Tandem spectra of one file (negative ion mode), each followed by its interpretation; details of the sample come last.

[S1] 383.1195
Masse 59.0137, Int. 33.4 C2H3O2- / Masse 71.0138, Int. 27.6 C3H3O2- / Masse 78.9591, Int. 29.4 / Masse 85.0297, Int. 24.7 C4H5O2- / Masse 87.0090, Int. 12.7 C3H3O3- / Masse 89.0242, Int. 21.5 C3H5O3- / Masse 93.0347, Int. 18.0 C6H5O- / Masse 96.9604, Int. 16.9 / Masse 96.9698, Int. 11.2 / Masse 101.0244, Int. 18.0 C4H5O3- / Masse 134.9158, Int. 19.1 / Masse 143.0347, Int. 10.7 C6H7O4- / Masse 144.9539, Int. 12.0 / Masse 152.9362, Int. 18.2 / Masse 173.0447, Int. 13.1 / Masse 179.0560, Int. 11.5 C6H11O6- / Masse 191.0563, Int. 100.0 C7H11O6- (loss of C7H12O6) / Masse 249.0021, Int. 67.3 / Masse 250.0059, Int. 10.3 / Masse 284.9820, Int. 11.2 / Masse 379.6559, Int. 10.0 / Masse 383.1206, Int. 16.7 C14H23O12- precursor
Annotation: Ion formula C14H23O12-; adduct and structure open. Energy setting: 27.5.

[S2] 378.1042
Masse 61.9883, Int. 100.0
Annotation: Precursor ion composition C14H20NO11-; no structure assigned. Energy setting: 27.5.

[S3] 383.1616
Masse 72.0090, Int. 5.8 C2H2NO2- / Masse 74.0248, Int. 50.9 C2H4NO2- / Masse 116.0508, Int. 42.3 C8H6N- / Masse 130.0662, Int. 4.7 C9H8N- / Masse 142.0665, Int. 8.5 C10H8N- / Masse 157.0773, Int. 4.0 C10H9N2- / Masse 159.0929, Int. 6.9 C10H11N2- / Masse 203.0828, Int. 86.0 C11H11N2O2- (loss of C10H12O3) / Masse 204.0860, Int. 5.5 / Masse 210.1137, Int. 29.4 C11H16NO3- (loss of C10H7NO2) / Masse 295.1817, Int. 8.5 C19H23N2O- (loss of C2O4) / Masse 339.1715, Int. 100.0 C20H23N2O3- (loss of CO2) / Masse 340.1746, Int. 11.6 / Masse 383.1603, Int. 18.3 C21H23N2O5- precursor
Annotation: C21H23N2O5-; most likely C21H24N2O5 as [M-H]-. No structure assigned. Class: Carboxylic acids and derivatives. Energy setting: 27.5.

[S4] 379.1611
Masse 59.0138, Int. 65.8 C2H3O2- / Masse 71.0139, Int. 32.1 C3H3O2- / Masse 85.0296, Int. 5.0 C4H5O2- / Masse 89.0245, Int. 36.9 C3H5O3- / Masse 101.0245, Int. 14.3 C4H5O3- / Masse 113.0245, Int. 10.8 C5H5O3- / Masse 119.0352, Int. 16.4 C4H7O4- / Masse 137.0972, Int. 5.4 C9H13O- / Masse 155.1079, Int. 100.0 C9H15O2- / Masse 156.1111, Int. 6.5 / Masse 179.0562, Int. 4.3 C6H11O6- / Masse 199.0976, Int. 82.7 C10H15O4- (loss of C6H12O6) / Masse 217.1087, Int. 5.2 C10H17O5- (loss of C6H10O5) / Masse 379.1620, Int. 17.7 C16H27O10- precursor
Annotation: Ion formula C16H27O10-; adduct and structure open. Energy setting: 27.5.

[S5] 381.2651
Masse 78.9590, Int. 10.2 / Masse 152.9959, Int. 11.8 / Masse 277.1810, Int. 81.3 C17H25O3- (loss of C5H12O2) / Masse 278.1837, Int. 8.3 / Masse 279.1965, Int. 27.6 C17H27O3- (loss of C5H10O2) / Masse 295.1915, Int. 100.0 C17H27O4- (loss of C5H10O) / Masse 296.1945, Int. 11.1 / Masse 363.2536, Int. 13.8 C22H35O4- (loss of H2O) / Masse 381.2639, Int. 4.6 C22H37O5- precursor
Annotation: C22H37O5-; most likely C22H38O5 as [M-H]-. No structure assigned. Class: Fatty Acyls. Energy setting: 27.5.

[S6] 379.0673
Masse 59.0138, Int. 100.0 C2H3O2- / Masse 71.0139, Int. 41.9 C3H3O2- / Masse 73.0294, Int. 25.1 C3H5O2- / Masse 83.0140, Int. 11.5 C4H3O2- / Masse 85.0295, Int. 27.0 C4H5O2- / Masse 88.9882, Int. 20.3 C2HO4- / Masse 89.0246, Int. 43.2 C3H5O3- / Masse 101.0245, Int. 28.8 C4H5O3- / Masse 113.0246, Int. 17.9 C5H5O3- / Masse 125.0243, Int. 18.8 C6H5O3- / Masse 135.0457, Int. 49.7 C8H7O2- / Masse 149.0603, Int. 10.7 C9H9O2- / Masse 167.0349, Int. 10.1 C8H7O4- / Masse 173.1186, Int. 24.0 / Masse 179.0713, Int. 11.8 C10H11O3- (loss of C7H4O7) / Masse 181.0512, Int. 14.3 C9H9O4- (loss of C8H6O6) / Masse 186.1489, Int. 9.9 / Masse 198.9260, Int. 39.8 / Masse 212.9418, Int. 11.1 / Masse 217.1089, Int. 17.3 / Masse 240.9362, Int. 42.4 / Masse 243.9240, Int. 11.7
Annotation: Ion formula probably C17H15O10-. Energy setting: 27.5.

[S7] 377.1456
Masse 59.0138, Int. 11.4 C2H3O2- / Masse 69.0576, Int. 4.2 / Masse 71.0139, Int. 5.8 C3H3O2- / Masse 73.0295, Int. 10.2 C3H5O2- / Masse 85.0295, Int. 4.8 C4H5O2- / Masse 89.0245, Int. 5.8 C3H5O3- / Masse 123.0817, Int. 5.4 C8H11O- / Masse 141.0923, Int. 35.6 C8H13O2- / Masse 153.0923, Int. 23.5 C9H13O2- / Masse 171.1028, Int. 34.7 C9H15O3- / Masse 185.0820, Int. 6.5 C9H13O4- (loss of C7H12O6) / Masse 197.0818, Int. 18.7 C10H13O4- (loss of C6H12O6) / Masse 215.0925, Int. 100.0 C10H15O5- (loss of C6H10O5) / Masse 216.0961, Int. 5.8
Annotation: C16H25O10-; most likely C16H26O10 as [M-H]-. No structure assigned. Energy setting: 27.5.

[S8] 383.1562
Masse 55.0188, Int. 6.1 C3H3O- / Masse 57.0345, Int. 6.0 C3H5O- / Masse 59.0138, Int. 66.1 C2H3O2- / Masse 71.0139, Int. 100.0 C3H3O2- / Masse 72.9929, Int. 5.3 C2HO3- / Masse 73.0296, Int. 31.3 C3H5O2- / Masse 83.0140, Int. 21.6 C4H3O2- / Masse 85.0296, Int. 50.6 C4H5O2- / Masse 87.0092, Int. 4.5 C3H3O3- / Masse 89.0247, Int. 24.1 C3H5O3- / Masse 95.0140, Int. 9.0 C5H3O2- / Masse 99.0088, Int. 13.4 C4H3O3- / Masse 101.0245, Int. 86.3 C4H5O3- / Masse 113.0247, Int. 46.2 C5H5O3- / Masse 119.0351, Int. 7.1 C4H7O4- / Masse 125.0247, Int. 5.8 C6H5O3- / Masse 134.0481, Int. 4.2 / Masse 143.0352, Int. 9.2 C6H7O4- / Masse 159.0303, Int. 6.6 C6H7O5- / Masse 161.0458, Int. 39.9 C6H9O5- / Masse 221.1031, Int. 58.0 C9H17O6- (loss of C6H10O5) / Masse 383.1559, Int. 59.0 C15H27O11- precursor
Annotation: Ion formula C15H27O11-; adduct and structure open. Energy setting: 27.5.

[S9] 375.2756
Masse 57.0344, Int. 1.9 C3H5O- / Masse 59.0138, Int. 4.1 C2H3O2- / Masse 71.0139, Int. 1.1 C3H3O2- / Masse 73.0294, Int. 0.9 C3H5O2- / Masse 97.0659, Int. 0.7 C6H9O- / Masse 101.0244, Int. 0.7 C4H5O3- / Masse 123.0818, Int. 1.1 C8H11O- / Masse 125.0971, Int. 0.9 C8H13O- / Masse 127.1130, Int. 1.0 C8H15O- / Masse 143.1077, Int. 0.8 C8H15O2- / Masse 153.0921, Int. 1.1 C9H13O2- / Masse 155.1076, Int. 0.9 C9H15O2- / Masse 157.1234, Int. 1.0 C9H17O2- / Masse 169.1232, Int. 0.9 C10H17O2- / Masse 171.1027, Int. 1.0 C9H15O3- / Masse 185.1185, Int. 1.7 C10H17O3- (loss of C10H22O3) / Masse 215.1287, Int. 0.9 C11H19O4- (loss of C9H20O2) / Masse 217.0017, Int. 0.7 / Masse 329.2336, Int. 3.1 C18H33O5- (loss of C2H6O) / Masse 357.2642, Int. 3.0 C20H37O5- (loss of H2O) / Masse 373.2594, Int. 2.7 / Masse 375.2752, Int. 100.0 C20H39O6- precursor
Annotation: C20H39O6-; most likely C20H40O6 as [M-H]-. No structure assigned. Energy setting: 27.5.

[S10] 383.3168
Masse 252.8603, Int. 2.5 / Masse 321.3166, Int. 57.0 C22H41O- (loss of CH2O3) / Masse 322.3188, Int. 8.0 / Masse 355.3224, Int. 3.9 C22H43O3- (loss of CO) / Masse 365.3058, Int. 18.3 C23H41O3- (loss of H2O) / Masse 383.3159, Int. 100.0 C23H43O4- precursor
Annotation: C23H43O4-; most likely C23H44O4 as [M-H]-. No structure assigned. Class: Fatty Acyls. Energy setting: 27.5.

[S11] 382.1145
Masse 59.0138, Int. 12.4 C2H3O2- / Masse 71.0139, Int. 8.8 C3H3O2- / Masse 75.0088, Int. 18.6 C2H3O3- / Masse 85.0297, Int. 4.4 C4H5O2- / Masse 87.0089, Int. 17.0 C3H3O3- / Masse 101.0246, Int. 6.1 C4H5O3- / Masse 115.0553, Int. 7.9 C9H7- / Masse 130.0664, Int. 9.9 C9H8N- / Masse 132.0456, Int. 29.0 C8H6NO- / Masse 158.0612, Int. 100.0 C10H8NO- / Masse 159.0644, Int. 6.3 / Masse 202.0511, Int. 45.7 C11H8NO3- (loss of C6H12O6) / Masse 220.0616, Int. 6.7 C11H10NO4- (loss of C6H10O5) / Masse 237.0612, Int. 7.2 C8H13O8- (loss of C9H7NO) / Masse 249.0616, Int. 10.0 C9H13O8- (loss of C8H7NO) / Masse 382.1143, Int. 55.5 C17H20NO9- precursor
Annotation: C17H20NO9-; most likely C17H21NO9 as [M-H]-. No structure assigned. Energy setting: 27.5.
Structure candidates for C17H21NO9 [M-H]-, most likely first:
  O=C(O)C(Cc1c[nH]c2ccc(O)cc12)OC1OC(CO)C(O)C(O)C1O (in silico): 0.09
  O=C(O)C(CC1C(=O)Nc2ccccc21)OC1OC(CO)C(O)C(O)C1O (in silico): 0.03
  none of these: 0.88

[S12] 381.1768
Masse 55.0188, Int. 5.2 C3H3O- / Masse 59.0138, Int. 31.9 C2H3O2- / Masse 71.0139, Int. 42.2 C3H3O2- / Masse 73.0295, Int. 20.7 C3H5O2- / Masse 83.0139, Int. 14.1 C4H3O2- / Masse 85.0296, Int. 25.0 C4H5O2- / Masse 89.0246, Int. 6.6 C3H5O3- / Masse 99.0088, Int. 6.9 C4H3O3- / Masse 101.0245, Int. 49.5 C4H5O3- / Masse 113.0245, Int. 19.1 C5H5O3- / Masse 159.0301, Int. 5.0 C6H7O5- / Masse 161.0457, Int. 21.9 C6H9O5- / Masse 235.1187, Int. 100.0 C10H19O6- (loss of C6H10O4) / Masse 236.1220, Int. 5.7 / Masse 381.1760, Int. 23.1 C16H29O10- precursor
Annotation: Ion formula C16H29O10-; adduct and structure open. Energy setting: 27.5.

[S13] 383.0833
Masse 85.0295, Int. 11.0 C4H5O2- / Masse 191.0564, Int. 100.0 C7H11O6- (loss of C6H8O7)
Annotation: Ion formula probably C13H19O13-. Energy setting: 27.5.

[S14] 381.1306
Masse 59.0138, Int. 66.9 C2H3O2- / Masse 71.0139, Int. 41.5 C3H3O2- / Masse 72.9931, Int. 5.4 C2HO3- / Masse 85.0297, Int. 7.3 C4H5O2- / Masse 89.0245, Int. 48.0 C3H5O3- / Masse 101.0245, Int. 29.1 C4H5O3- / Masse 113.0246, Int. 13.9 C5H5O3- / Masse 119.0351, Int. 22.0 C4H7O4- / Masse 130.0665, Int. 7.3 C9H8N- / Masse 131.0365, Int. 5.4 / Masse 157.0772, Int. 100.0 C10H9N2- / Masse 158.0809, Int. 5.4 / Masse 201.0668, Int. 21.3 C11H9N2O2- (loss of C6H12O6) / Masse 381.1318, Int. 42.7 C17H21N2O8- precursor
Annotation: C17H21N2O8-; most likely C17H22N2O8 as [M-H]-. No structure assigned. Energy setting: 27.5.
Structure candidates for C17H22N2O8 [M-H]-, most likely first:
  NC(C(=O)O)C(OC1OC(CO)C(O)C(O)C1O)c1c[nH]c2ccccc12 (in silico): 0.11
  none of these: 0.89

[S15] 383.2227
Masse 57.0345, Int. 16.8 C3H5O- / Masse 59.0137, Int. 4.1 C2H3O2- / Masse 83.0503, Int. 5.1 C5H7O- / Masse 95.0503, Int. 19.8 C6H7O- / Masse 97.0658, Int. 3.4 C6H9O- / Masse 99.0453, Int. 25.8 C5H7O2- / Masse 137.0605, Int. 2.7 C8H9O2- / Masse 138.0691, Int. 5.8 / Masse 257.1917, Int. 8.6 C18H25O- (loss of C6H6O3) / Masse 297.2224, Int. 3.4 C21H29O- (loss of C3H2O3) / Masse 321.2225, Int. 14.0 C23H29O- (loss of CH2O3) / Masse 339.2329, Int. 64.7 C23H31O2- (loss of CO2) / Masse 340.2366, Int. 7.6 / Masse 365.2120, Int. 11.4 C24H29O3- (loss of H2O) / Masse 383.2229, Int. 100.0 C24H31O4- precursor
Annotation: C24H31O4-; most likely C24H32O4 as [M-H]-. No structure assigned. Energy setting: 27.5.
Structure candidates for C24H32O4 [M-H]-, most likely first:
  CC12CCC(=O)CC1(O)C1CC1C1C2CCC2(C)C1C1CC1C21CCC(=O)O1: 0.18
  Chlorotonil C2, CC1C=CC=CC(C)C2C=CC3CCCC(C)C3C2C(O)=CC(=O)CC(=O)O1: 0.04
  none of these: 0.78

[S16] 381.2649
Masse 69.0940, Int. 8.3 / Masse 179.1079, Int. 12.6 C11H15O2- / Masse 181.1235, Int. 34.1 C11H17O2- / Masse 199.1341, Int. 100.0 C11H19O3- (loss of C11H18O2) / Masse 200.1369, Int. 4.9 / Masse 381.2637, Int. 5.4 C22H37O5- precursor
Annotation: Ion formula C22H37O5-; adduct and structure open. Energy setting: 27.5.

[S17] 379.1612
Masse 71.0139, Int. 4.2 C3H3O2- / Masse 73.0295, Int. 28.3 C3H5O2- / Masse 97.0660, Int. 8.0 C6H9O- / Masse 125.0609, Int. 14.4 C7H9O2- / Masse 143.0715, Int. 87.8 C7H11O3- / Masse 155.1079, Int. 75.7 C9H15O2- / Masse 199.0977, Int. 9.3 C10H15O4- (loss of C6H12O6) / Masse 217.1082, Int. 100.0 C10H17O5- (loss of C6H10O5) / Masse 218.1117, Int. 6.7 / Masse 259.1179, Int. 5.9 / Masse 379.1596, Int. 4.9 C16H27O10- precursor
Annotation: Ion formula C16H27O10-; adduct and structure open. Energy setting: 27.5.

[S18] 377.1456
Masse 59.0139, Int. 33.6 C2H3O2- / Masse 71.0139, Int. 17.5 C3H3O2- / Masse 73.0295, Int. 58.5 C3H5O2- / Masse 85.0297, Int. 8.6 C4H5O2- / Masse 89.0245, Int. 15.3 C3H5O3- / Masse 97.0658, Int. 13.9 C6H9O- / Masse 101.0244, Int. 9.1 C4H5O3- / Masse 111.0090, Int. 5.1 C5H3O3- / Masse 113.0244, Int. 9.4 C5H5O3- / Masse 119.0352, Int. 8.3 C4H7O4- / Masse 135.0819, Int. 5.4 C9H11O- / Masse 141.0559, Int. 19.3 C7H9O3- / Masse 141.0926, Int. 8.8 C8H13O2- / Masse 153.0923, Int. 45.5 C9H13O2- / Masse 171.1030, Int. 27.8 C9H15O3- / Masse 197.0820, Int. 24.0 C10H13O4- (loss of C6H12O6) / Masse 215.0925, Int. 100.0 C10H15O5- (loss of C6H10O5) / Masse 216.0952, Int. 7.1 / Masse 257.1028, Int. 15.9 C12H17O6- (loss of C4H8O4) / Masse 377.1458, Int. 11.8 C16H25O10- precursor
Annotation: C16H25O10-; most likely C16H26O10 as [M-H]-. No structure assigned. Energy setting: 27.5.

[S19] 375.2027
Masse 59.0138, Int. 77.0 C2H3O2- / Masse 71.0138, Int. 27.7 C3H3O2- / Masse 85.0296, Int. 6.6 C4H5O2- / Masse 89.0245, Int. 18.9 C3H5O3- / Masse 101.0246, Int. 14.2 C4H5O3- / Masse 113.0246, Int. 7.9 C5H5O3- / Masse 119.0352, Int. 7.2 C4H7O4- / Masse 153.0924, Int. 3.9 C9H13O2- / Masse 195.1390, Int. 8.2 C12H19O2- (loss of C6H12O6) / Masse 213.1496, Int. 4.1 C12H21O3- (loss of C6H10O5) / Masse 375.2025, Int. 100.0 C18H31O8- precursor
Annotation: C18H31O8-; most likely C18H32O8 as [M-H]-. No structure assigned. Energy setting: 27.5.
Structure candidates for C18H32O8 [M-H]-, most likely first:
  O=C(O)CCCCCCCC=CCCOC1OC(CO)C(O)C(O)C1O: 0.25
  none of these: 0.75

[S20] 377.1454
Masse 59.0138, Int. 88.1 C2H3O2- / Masse 69.0389, Int. 5.7 / Masse 69.0431, Int. 5.0 / Masse 71.0139, Int. 46.9 C3H3O2- / Masse 85.0296, Int. 8.4 C4H5O2- / Masse 89.0245, Int. 60.2 C3H5O3- / Masse 101.0245, Int. 23.3 C4H5O3- / Masse 113.0246, Int. 16.1 C5H5O3- / Masse 119.0351, Int. 22.2 C4H7O4- / Masse 153.0923, Int. 67.8 C9H13O2- / Masse 179.0560, Int. 5.1 C6H11O6- (loss of C10H14O4) / Masse 197.0820, Int. 100.0 C10H13O4- (loss of C6H12O6) / Masse 198.0860, Int. 5.7 / Masse 377.1458, Int. 7.9 C16H25O10- precursor
Annotation: Level 3: related to the [M-H]- ion of Secologanic acid, C=CC1C(OC2OC(CO)C(O)C(O)C2O)OC=C2C(=O)OC(O)CC21, with +H4 (+4.0313 Da). Likely C16H26O10, observed as [M-H]-. Probably four more hydrogens; the site is not known. The link is tentative. Energy setting: 27.5.

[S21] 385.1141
Masse 59.0138, Int. 13.7 C2H3O2- / Masse 73.0295, Int. 17.7 / Masse 83.0502, Int. 6.1 C5H7O- / Masse 85.0295, Int. 9.2 C4H5O2- / Masse 93.0346, Int. 49.5 C6H5O- / Masse 99.0088, Int. 5.4 C4H3O3- / Masse 99.0451, Int. 5.0 C5H7O2- / Masse 111.0453, Int. 22.9 C6H7O2- / Masse 134.0375, Int. 6.2 / Masse 136.0167, Int. 37.4 / Masse 137.0248, Int. 15.3 C7H5O3- / Masse 151.0402, Int. 67.2 / Masse 155.0352, Int. 11.1 C7H7O4- / Masse 173.0456, Int. 100.0 C7H9O5- / Masse 174.0492, Int. 4.1 / Masse 211.0613, Int. 53.0 C10H11O5- (loss of C7H10O5)
Annotation: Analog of Methyl chlorogenate (COC(=O)C1(O)CC(O)C(O)C(OC(=O)C=Cc2ccc(O)c(O)c2)C1); mass difference +18.0106, +H2O. Ion formula C17H21O10-. The link is tentative. Energy setting: 27.5.

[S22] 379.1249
Masse 59.0139, Int. 100.0 C2H3O2- / Masse 61.9881, Int. 8.6 / Masse 71.0139, Int. 40.9 C3H3O2- / Masse 72.9930, Int. 5.7 C2HO3- / Masse 73.0295, Int. 7.8 C3H5O2- / Masse 83.0138, Int. 5.7 C4H3O2- / Masse 85.0299, Int. 12.5 C4H5O2- / Masse 89.0245, Int. 29.3 C3H5O3- / Masse 95.0502, Int. 8.3 C6H7O- / Masse 101.0246, Int. 22.1 C4H5O3- / Masse 113.0244, Int. 19.5 C5H5O3- / Masse 113.0611, Int. 60.6 C6H9O2- / Masse 119.0350, Int. 12.0 C4H7O4- / Masse 129.0016, Int. 13.9 / Masse 135.0455, Int. 25.8 C8H7O2- / Masse 137.0612, Int. 8.8 C8H9O2- / Masse 146.0829, Int. 12.5 / Masse 157.0508, Int. 52.3 C7H9O4- / Masse 161.0457, Int. 8.7 C6H9O5- / Masse 179.0568, Int. 6.1 C6H11O6- / Masse 199.0981, Int. 8.0 C10H15O4- (loss of C5H8O7) / Masse 217.1089, Int. 15.1 C10H17O5- (loss of C5H6O6)
Annotation: Ion formula C15H23O11-; adduct and structure open. Energy setting: 27.5.

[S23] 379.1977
Masse 59.0138, Int. 100.0 C2H3O2- / Masse 71.0139, Int. 5.9 C3H3O2- / Masse 101.0247, Int. 7.2 C4H5O3- / Masse 113.0249, Int. 4.1 C5H5O3- / Masse 319.1770, Int. 4.6 C15H27O7- (loss of C2H4O2) / Masse 379.1968, Int. 9.6 C17H31O9- precursor
Annotation: Ion formula C17H31O9-; adduct and structure open. Energy setting: 27.5.

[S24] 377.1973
Masse 59.0139, Int. 49.3 C2H3O2- / Masse 69.0346, Int. 25.5 C4H5O- / Masse 78.9590, Int. 3.0 / Masse 215.1294, Int. 6.2 C11H19O4- (loss of C10H10O2) / Masse 273.1865, Int. 9.3 C18H25O2- (loss of C3H4O4) / Masse 289.2177, Int. 64.4 C19H29O2- (loss of C2O4) / Masse 290.2213, Int. 7.5 / Masse 305.2123, Int. 72.1 C19H29O3- (loss of C2O3) / Masse 306.2159, Int. 9.8 / Masse 315.1963, Int. 2.9 C20H27O3- (loss of CH2O3) / Masse 333.2074, Int. 68.4 C20H29O4- (loss of CO2) / Masse 334.2107, Int. 8.5 / Masse 377.1972, Int. 100.0 C21H29O6- precursor
Annotation: C21H29O6-; most likely C21H30O6 as [M-H]-. No structure assigned. Energy setting: 27.5.

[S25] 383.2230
Masse 57.0345, Int. 23.2 C3H5O- / Masse 59.0136, Int. 4.4 C2H3O2- / Masse 69.0595, Int. 4.6 / Masse 69.0638, Int. 5.1 / Masse 83.0503, Int. 6.9 C5H7O- / Masse 95.0504, Int. 28.8 C6H7O- / Masse 97.0658, Int. 4.5 C6H9O- / Masse 99.0452, Int. 36.0 C5H7O2- / Masse 138.0687, Int. 5.6 / Masse 257.1910, Int. 15.0 C18H25O- (loss of C6H6O3) / Masse 297.2223, Int. 4.4 C21H29O- (loss of C3H2O3) / Masse 321.2221, Int. 22.2 C23H29O- (loss of CH2O3) / Masse 339.2330, Int. 100.0 C23H31O2- (loss of CO2) / Masse 340.2370, Int. 12.9 / Masse 365.2123, Int. 22.1 C24H29O3- (loss of H2O) / Masse 383.2227, Int. 67.0 C24H31O4- precursor
Annotation: C24H31O4-; most likely C24H32O4 as [M-H]-. No structure assigned. Energy setting: 27.5.
Structure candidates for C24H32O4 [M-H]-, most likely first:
  CC12CCC(=O)CC1(O)C1CC1C1C2CCC2(C)C1C1CC1C21CCC(=O)O1: 0.18
  Chlorotonil C2, CC1C=CC=CC(C)C2C=CC3CCCC(C)C3C2C(O)=CC(=O)CC(=O)O1: 0.04
  none of these: 0.78

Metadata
Organism listed for the study: Schisandra chinensis
Acquired on: Q Exactive
Project: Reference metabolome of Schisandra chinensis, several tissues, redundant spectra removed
